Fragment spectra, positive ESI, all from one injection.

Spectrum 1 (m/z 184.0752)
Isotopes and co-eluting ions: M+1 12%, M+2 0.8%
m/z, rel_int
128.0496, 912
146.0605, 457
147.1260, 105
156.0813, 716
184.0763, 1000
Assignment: Ion formula C12H10NO+; adduct and structure open. Elutes at 1.3 min. Collision energy 53.

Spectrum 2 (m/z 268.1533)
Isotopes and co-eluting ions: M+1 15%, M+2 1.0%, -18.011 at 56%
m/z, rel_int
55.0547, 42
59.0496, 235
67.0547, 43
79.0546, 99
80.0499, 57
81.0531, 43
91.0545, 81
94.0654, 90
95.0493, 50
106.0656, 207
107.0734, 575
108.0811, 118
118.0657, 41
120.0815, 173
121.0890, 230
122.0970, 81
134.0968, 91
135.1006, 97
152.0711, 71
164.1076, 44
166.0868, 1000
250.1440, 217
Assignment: Ion C14H22NO4+; neutral C14H21NO4, RDBE 5; structure open. Elutes at 1.4 min. Collision energy 53.

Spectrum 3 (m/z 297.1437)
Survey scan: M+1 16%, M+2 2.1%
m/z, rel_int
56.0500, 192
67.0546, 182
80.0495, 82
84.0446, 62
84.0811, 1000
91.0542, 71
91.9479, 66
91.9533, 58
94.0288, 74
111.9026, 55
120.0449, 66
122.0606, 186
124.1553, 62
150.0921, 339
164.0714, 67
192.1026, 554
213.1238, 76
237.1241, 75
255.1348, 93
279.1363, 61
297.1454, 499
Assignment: Main product ions: 192.1026 C11H14NO2+, 84.0811 C5H10N+. Ion C14H21N2O5+, likely [M+H]+ of C14H20N2O5; structure open. Likely class: Carboxylic acids and derivatives. Elutes at 1.5 min. Collision energy 53.

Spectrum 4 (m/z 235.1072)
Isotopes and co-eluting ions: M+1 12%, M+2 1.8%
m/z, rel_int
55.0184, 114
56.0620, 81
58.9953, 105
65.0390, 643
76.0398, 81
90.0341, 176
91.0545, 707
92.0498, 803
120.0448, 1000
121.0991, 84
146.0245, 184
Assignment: Best ion formula, uncertain: C12H15N2O3+. Elutes at 1.5 min. Collision energy 53.

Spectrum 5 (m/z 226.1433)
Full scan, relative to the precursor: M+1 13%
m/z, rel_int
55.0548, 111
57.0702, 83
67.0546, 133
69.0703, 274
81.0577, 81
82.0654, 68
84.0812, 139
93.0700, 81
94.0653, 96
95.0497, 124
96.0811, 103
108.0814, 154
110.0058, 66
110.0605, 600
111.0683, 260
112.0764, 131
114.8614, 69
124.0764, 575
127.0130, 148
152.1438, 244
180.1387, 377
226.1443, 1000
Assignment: Ion C12H20NO3+, likely [M+H]+ of C12H19NO3; structure open. Likely class: Carboxylic acids and derivatives. Elutes at 1.5 min. Collision energy 53.
Ranked candidates for C12H19NO3 [M+H]+: C=CC12CCC(=O)N1C(C(C)(C)C)OC2O, p=0.10; something else, p=0.90

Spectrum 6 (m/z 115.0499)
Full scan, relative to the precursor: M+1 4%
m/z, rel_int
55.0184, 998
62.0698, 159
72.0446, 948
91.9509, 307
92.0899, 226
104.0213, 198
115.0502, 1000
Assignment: Ion formula C4H7N2O2+; adduct and structure open. Elutes at 1.6 min. Collision energy 53.
Ranked candidates for C4H6N2O2 [M+H]+: 5,6-Dihydrouracil, O=C1CCNC(=O)N1, p=0.15; N-carbamoylprop-2-enamide, C=CC(=O)NC(N)=O, p=0.04; something else, p=0.81

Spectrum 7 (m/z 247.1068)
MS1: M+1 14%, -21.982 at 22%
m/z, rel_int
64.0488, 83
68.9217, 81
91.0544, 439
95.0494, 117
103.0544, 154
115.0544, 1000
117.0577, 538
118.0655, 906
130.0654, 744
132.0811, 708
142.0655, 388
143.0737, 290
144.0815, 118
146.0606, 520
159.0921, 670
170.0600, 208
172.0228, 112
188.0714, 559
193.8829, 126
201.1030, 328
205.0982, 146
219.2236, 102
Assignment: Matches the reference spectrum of N-Acetyltryptophan. Formula C13H14N2O3, ion [M+H]+, structure CC(=O)NC(Cc1c[nH]c2ccccc12)C(=O)O. No standard was run, so an isomer is possible. Belongs to Organic acids and derivatives / Carboxylic acids and derivatives. Elutes at 1.6 min. Collision energy 53.

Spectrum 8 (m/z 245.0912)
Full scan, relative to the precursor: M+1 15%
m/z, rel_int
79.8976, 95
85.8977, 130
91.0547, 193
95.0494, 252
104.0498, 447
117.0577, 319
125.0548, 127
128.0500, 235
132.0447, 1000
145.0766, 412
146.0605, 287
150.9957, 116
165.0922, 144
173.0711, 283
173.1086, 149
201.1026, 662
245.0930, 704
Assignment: Best ion formula, uncertain: C13H13N2O3+. Elutes at 1.6 min. Collision energy 53.

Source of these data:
Source: Rattus norvegicus
MS platform: Thermo Q Exactive Orbitrap
Health: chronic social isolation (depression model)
Material: serum
Treatment: fluoxetine
Dose: 15 mg/kg/day
Time: 3 weeks treatment
This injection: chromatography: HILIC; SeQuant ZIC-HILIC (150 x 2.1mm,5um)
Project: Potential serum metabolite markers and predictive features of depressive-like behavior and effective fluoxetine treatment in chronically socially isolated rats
